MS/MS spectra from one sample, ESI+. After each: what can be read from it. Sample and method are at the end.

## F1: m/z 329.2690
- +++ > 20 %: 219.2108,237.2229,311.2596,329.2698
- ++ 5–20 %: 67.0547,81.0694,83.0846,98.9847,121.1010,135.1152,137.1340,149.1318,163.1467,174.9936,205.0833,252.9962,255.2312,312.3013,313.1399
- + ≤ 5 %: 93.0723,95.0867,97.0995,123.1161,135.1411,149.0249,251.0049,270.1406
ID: Composition C19H37O4+; not identified further. Elutes at 115 s.
Fragment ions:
m/z 67.0547 C5H7+
m/z 81.0694 C6H9+
m/z 83.0846 C6H11+
m/z 121.1010 C9H13+
m/z 123.1161 C9H15+
m/z 149.1318 C11H17+
m/z 219.2108 C16H27+
m/z 237.2229 C16H29O+ (loss of C3H8O3)
m/z 255.2312 C16H31O2+ (loss of C3H6O2)
m/z 311.2596 C19H35O3+ (loss of H2O)
m/z 329.2698 precursor

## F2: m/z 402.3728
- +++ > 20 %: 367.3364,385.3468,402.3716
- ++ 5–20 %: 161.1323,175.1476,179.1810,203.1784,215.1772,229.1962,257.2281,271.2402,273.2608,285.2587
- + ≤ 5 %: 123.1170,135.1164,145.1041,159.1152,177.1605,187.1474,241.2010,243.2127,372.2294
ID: Composition C27H48NO+; not identified further. Class: Steroids and steroid derivatives. Elutes at 314 s.
Fragment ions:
m/z 123.1170 C9H15+
m/z 135.1164 C10H15+
m/z 161.1323 C12H17+
m/z 175.1476 C13H19+
m/z 187.1474 C14H19+
m/z 203.1784 C15H23+
m/z 229.1962 C17H25+
m/z 257.2281 C19H29+
m/z 285.2587 C21H33+
m/z 367.3364 C27H43+ (loss of H2O + NH3)
m/z 385.3468 C27H45O+ (loss of NH3)
m/z 402.3716 precursor

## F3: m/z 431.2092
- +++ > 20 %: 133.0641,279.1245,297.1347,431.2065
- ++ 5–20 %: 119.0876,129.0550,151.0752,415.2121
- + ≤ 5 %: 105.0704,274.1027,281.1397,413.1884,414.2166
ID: C24H31O7+; most likely C24H30O7 as [M+H]+. No structure assigned. Elutes at 31 s.
Fragment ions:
m/z 105.0704 C8H9+
m/z 129.0550 C6H9O3+
m/z 133.0641 C9H9O+
m/z 151.0752 C9H11O2+
m/z 279.1245 C15H19O5+
m/z 281.1397 C15H21O5+
m/z 297.1347 C15H21O6+
m/z 431.2065 precursor

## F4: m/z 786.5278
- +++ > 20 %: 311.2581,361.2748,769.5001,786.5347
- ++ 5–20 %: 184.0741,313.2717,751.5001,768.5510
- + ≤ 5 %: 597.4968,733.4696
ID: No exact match. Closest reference: BMP 38:5 ([M+NH4]+ 814.5593), shifted by -28.0313 (-C2H4). So [M+NH4]+ of C42H73O10P. The scaffold is a hypothesis. Elutes at 278 s.
Fragment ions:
m/z 184.0741 C5H15NO4P+
m/z 311.2581 C19H35O3+
m/z 361.2748 C23H37O3+
m/z 786.5347 precursor

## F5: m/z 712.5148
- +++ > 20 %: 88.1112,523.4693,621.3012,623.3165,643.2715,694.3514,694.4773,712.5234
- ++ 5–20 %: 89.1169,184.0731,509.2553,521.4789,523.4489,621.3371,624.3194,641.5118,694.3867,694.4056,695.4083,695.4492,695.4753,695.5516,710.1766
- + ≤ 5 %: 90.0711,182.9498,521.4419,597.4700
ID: Level 4: C36H75NO10P+. Elutes at 278 s.
Fragment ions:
m/z 88.1112 C5H14N+
m/z 184.0731 C5H15NO4P+
m/z 521.4419 C29H61O7+
m/z 523.4489 C29H64O5P+
m/z 523.4693 C33H63O4+
m/z 597.4700 C35H65O7+
m/z 641.5118 C34H74O8P+ (loss of C2HNO2)

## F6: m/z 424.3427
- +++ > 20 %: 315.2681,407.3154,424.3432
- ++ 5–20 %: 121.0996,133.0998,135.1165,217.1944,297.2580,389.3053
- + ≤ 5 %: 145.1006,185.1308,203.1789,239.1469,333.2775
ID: Composition C25H46NO4+; not identified further. Class: Glycerolipids. Elutes at 166 s.
Fragment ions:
m/z 135.1165 C10H15+
m/z 145.1006 C11H13+
m/z 203.1789 C15H23+
m/z 217.1944 C16H25+
m/z 297.2580 C22H33+
m/z 315.2681 C22H35O+
m/z 333.2775 C22H37O2+ (loss of C3H9NO2)
m/z 389.3053 C25H41O3+ (loss of H2O + NH3)
m/z 407.3154 C25H43O4+ (loss of NH3)
m/z 424.3432 precursor

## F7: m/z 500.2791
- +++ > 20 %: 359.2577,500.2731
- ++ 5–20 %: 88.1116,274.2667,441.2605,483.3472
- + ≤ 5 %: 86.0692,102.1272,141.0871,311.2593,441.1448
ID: Level 3: LPE 20:5 | C25H42NO7P | [M+H]+. Double-bond position and branching are not determined. Elutes at 63 s.
Fragment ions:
m/z 88.1116 C5H14N+
m/z 102.1272 C6H16N+
m/z 311.2593 C19H35O3+
m/z 359.2577 C23H35O3+
m/z 500.2731 precursor

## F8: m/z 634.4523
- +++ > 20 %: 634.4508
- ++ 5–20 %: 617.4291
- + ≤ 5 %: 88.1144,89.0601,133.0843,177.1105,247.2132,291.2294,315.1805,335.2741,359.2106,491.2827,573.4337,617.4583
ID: Nonoxynol-9, CCCCCCCCCc1ccc(OCCOCCOCCOCCOCCOCCOCCOCCOCCO)cc1 or a close isomer (C33H60O10, [M+NH4]+). Class: Phenol ethers. Elutes at 80 s.
Fragment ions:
m/z 89.0601 C4H9O2+
m/z 315.1805 C16H27O6+
m/z 335.2741 C25H35+
m/z 491.2827 C24H43O10+
m/z 573.4337 C32H61O8+ (loss of CH3NO2)
m/z 617.4291 C33H61O10+ (loss of NH3)
m/z 634.4508 precursor
Ranked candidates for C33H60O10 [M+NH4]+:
0.44 Nonoxynol-9, CCCCCCCCCc1ccc(OCCOCCOCCOCCOCCOCCOCCOCCOCCO)cc1
0.07 CCC(C)CCC(CC)c1ccc(OCCOCCOCCOCCOCCOCCOCCOCCOCCO)cc1
0.06 CCC(C)CC(C)(CC)c1ccc(OCCOCCOCCOCCOCCOCCOCCOCCOCCO)cc1
0.04 CCCCCCC(C)(C)c1ccc(OCCOCCOCCOCCOCCOCCOCCOCCOCCO)cc1
0.39 something else

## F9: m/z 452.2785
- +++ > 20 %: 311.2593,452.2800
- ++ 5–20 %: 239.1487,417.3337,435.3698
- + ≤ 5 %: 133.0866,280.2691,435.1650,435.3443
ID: Fragments are those of a lysophosphatidylethanolamine. Mass fits LPE 16:1, C21H42NO7P, as [M+H]+. Elutes at 69 s.
Fragment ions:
m/z 133.0866 C6H13O3+
m/z 311.2593 C19H35O3+
m/z 452.2800 precursor

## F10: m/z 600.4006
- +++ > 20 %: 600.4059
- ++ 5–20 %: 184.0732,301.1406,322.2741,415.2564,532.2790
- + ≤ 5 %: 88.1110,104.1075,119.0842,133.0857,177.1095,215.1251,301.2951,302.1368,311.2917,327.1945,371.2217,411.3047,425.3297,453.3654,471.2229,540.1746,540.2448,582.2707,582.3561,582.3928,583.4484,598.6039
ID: [M+H]+ of LPC 24:4, C32H58NO7P (rule-based lipid annotation). Elutes at 141 s.
Fragment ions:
m/z 104.1075 C5H14NO+
m/z 184.0732 C5H15NO4P+
m/z 301.1406 C11H26O7P+
m/z 302.1368 C10H25NO7P+
m/z 322.2741 C20H36NO2+
m/z 411.3047 C24H44O3P+
m/z 582.3928 C32H57NO6P+ (loss of H2O)
m/z 600.4059 precursor

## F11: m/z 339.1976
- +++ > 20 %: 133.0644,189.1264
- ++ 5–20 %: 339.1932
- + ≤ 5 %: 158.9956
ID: Composition C22H27O3+; not identified further. Elutes at 89 s.
Fragment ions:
m/z 133.0644 C9H9O+
m/z 189.1264 C13H17O+
m/z 339.1932 precursor

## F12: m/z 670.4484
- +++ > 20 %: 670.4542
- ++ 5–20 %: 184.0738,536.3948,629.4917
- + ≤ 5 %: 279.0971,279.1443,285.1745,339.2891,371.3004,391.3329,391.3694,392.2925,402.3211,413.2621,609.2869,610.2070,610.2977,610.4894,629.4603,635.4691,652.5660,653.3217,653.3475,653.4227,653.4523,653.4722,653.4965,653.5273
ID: PC 28:4, C36H64NO8P, [M+H]+; phosphatidylcholine by its class-specific fragments. Elutes at 197 s.
Fragment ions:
m/z 184.0738 C5H15NO4P+
m/z 339.2891 C21H39O3+
m/z 391.3329 C22H48O3P+
m/z 392.2925 C20H43NO4P+
m/z 402.3211 C22H44NO5+

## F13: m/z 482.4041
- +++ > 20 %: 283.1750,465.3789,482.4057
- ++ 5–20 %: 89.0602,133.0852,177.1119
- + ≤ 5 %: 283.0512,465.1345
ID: C25H56NO7+; most likely C25H52O7 as [M+NH4]+. No structure assigned. Class: Organooxygen compounds. Elutes at 128 s.
Fragment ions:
m/z 283.1750 C12H27O7+
m/z 465.3789 C25H53O7+ (loss of NH3)
m/z 482.4057 precursor
Ranked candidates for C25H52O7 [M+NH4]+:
0.22 CCCCCCCCCCCCCOCCOCCOCCOCCOCCOCCO
0.10 CCCCCCCCCCCC(C)OCCOCCOCCOCCOCCOCCO (in silico)
0.68 something else

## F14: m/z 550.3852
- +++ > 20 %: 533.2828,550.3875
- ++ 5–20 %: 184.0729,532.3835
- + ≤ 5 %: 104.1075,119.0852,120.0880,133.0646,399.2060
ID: Fragments are those of a lysophosphatidylcholine. Mass fits LPC 20:1, C28H56NO7P, as [M+H]+. Elutes at 145 s.
Fragment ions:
m/z 104.1075 C5H14NO+
m/z 119.0852 C9H11+
m/z 133.0646 C9H9O+
m/z 184.0729 C5H15NO4P+
m/z 550.3875 precursor

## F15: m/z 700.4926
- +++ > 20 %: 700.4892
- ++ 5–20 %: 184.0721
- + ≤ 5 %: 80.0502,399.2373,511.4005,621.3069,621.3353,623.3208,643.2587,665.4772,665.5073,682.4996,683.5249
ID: Fragments are those of a phosphatidylcholine. Mass fits PC 30:3, C38H70NO8P, as [M+H]+. Only the total of carbons and double bonds is known. Elutes at 280 s.
Fragment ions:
m/z 80.0502 C5H6N+
m/z 184.0721 C9H12O4+•
m/z 700.4892 precursor

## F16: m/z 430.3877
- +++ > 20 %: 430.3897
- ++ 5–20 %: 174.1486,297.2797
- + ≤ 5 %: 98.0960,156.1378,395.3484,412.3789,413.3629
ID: Composition C25H52NO4+; not identified further. Elutes at 242 s.
Fragment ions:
m/z 98.0960 C6H12N+
m/z 156.1378 C9H18NO+
m/z 174.1486 C9H20NO2+
m/z 297.2797 C19H37O2+
m/z 412.3789 C25H50NO3+ (loss of H2O)
m/z 413.3629 C25H49O4+ (loss of NH3)
m/z 430.3897 precursor

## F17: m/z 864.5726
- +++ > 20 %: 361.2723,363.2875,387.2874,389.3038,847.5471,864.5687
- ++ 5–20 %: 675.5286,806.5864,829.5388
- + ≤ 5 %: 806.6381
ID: C48H79O10P, [M+NH4]+: BMP 20:4_22:4 or an isomer (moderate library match). Elutes at 311 s.
Fragment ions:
m/z 361.2723 C23H37O3+
m/z 363.2875 C23H39O3+
m/z 389.3038 C25H41O3+
m/z 864.5687 precursor

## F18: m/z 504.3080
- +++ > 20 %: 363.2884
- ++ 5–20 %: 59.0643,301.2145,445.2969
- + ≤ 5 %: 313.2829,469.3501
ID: LPE 20:3, C25H46NO7P, [M+H]+; lysophosphatidylethanolamine by its class-specific fragments. Elutes at 95 s.
Fragment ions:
m/z 363.2884 C23H39O3+

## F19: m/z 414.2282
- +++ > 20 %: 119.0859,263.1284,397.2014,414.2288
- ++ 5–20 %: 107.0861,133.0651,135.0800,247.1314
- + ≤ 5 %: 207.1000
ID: Composition C24H32NO5+; not identified further. Elutes at 51 s.
Fragment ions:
m/z 107.0861 C8H11+
m/z 119.0859 C9H11+
m/z 133.0651 C9H9O+
m/z 135.0800 C9H11O+
m/z 263.1284 C15H19O4+
m/z 397.2014 C24H29O5+ (loss of NH3)
m/z 414.2288 precursor

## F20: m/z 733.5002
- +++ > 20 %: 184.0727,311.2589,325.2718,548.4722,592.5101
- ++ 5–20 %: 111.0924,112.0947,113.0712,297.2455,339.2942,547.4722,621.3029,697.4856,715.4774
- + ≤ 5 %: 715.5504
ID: C39H74O10P+; most likely C39H73O10P as [M+H]+. No structure assigned. Elutes at 286 s.
Fragment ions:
m/z 184.0727 C9H12O4+•
m/z 311.2589 C19H35O3+
m/z 325.2718 C20H37O3+
m/z 547.4722 C35H63O4+
m/z 592.5101 C37H68O5+•

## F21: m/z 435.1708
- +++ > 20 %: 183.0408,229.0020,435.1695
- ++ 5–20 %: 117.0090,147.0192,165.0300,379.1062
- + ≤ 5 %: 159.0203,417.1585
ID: C19H33O7P2+; most likely C19H32O7P2 as [M+H]+. No structure assigned. Elutes at 110 s.
Fragment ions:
m/z 159.0203 C6H8O3P+
m/z 229.0020 C5H11O6P2+
m/z 379.1062 C15H25O7P2+ (loss of C4H8)
m/z 417.1585 C19H31O6P2+ (loss of H2O)
m/z 435.1695 precursor
Ranked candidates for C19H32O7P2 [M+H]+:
0.20 CC(C)(C)c1ccc(OP2OCC(CO)(COP(O)O)CO2)c(C(C)(C)C)c1 (in silico)
0.80 something else

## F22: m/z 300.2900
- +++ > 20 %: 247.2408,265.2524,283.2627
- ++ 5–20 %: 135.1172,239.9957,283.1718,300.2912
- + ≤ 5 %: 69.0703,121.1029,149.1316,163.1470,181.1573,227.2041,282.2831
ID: Composition C18H38NO2+; not identified further. Elutes at 183 s.
Fragment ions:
m/z 69.0703 C5H9+
m/z 135.1172 C10H15+
m/z 149.1316 C11H17+
m/z 247.2408 C18H31+ (loss of 2 H2O + NH3)
m/z 265.2524 C18H33O+ (loss of H2O + NH3)
m/z 283.2627 C18H35O2+ (loss of NH3)
m/z 300.2912 precursor

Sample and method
Method: QTOF positive mode
Run type: pooled QC
Data set: Metabolomics Workbench ST000684 - GNPS - Effect of fatty acids on macrophage (wild type versus knockout) lipid levels
MassIVE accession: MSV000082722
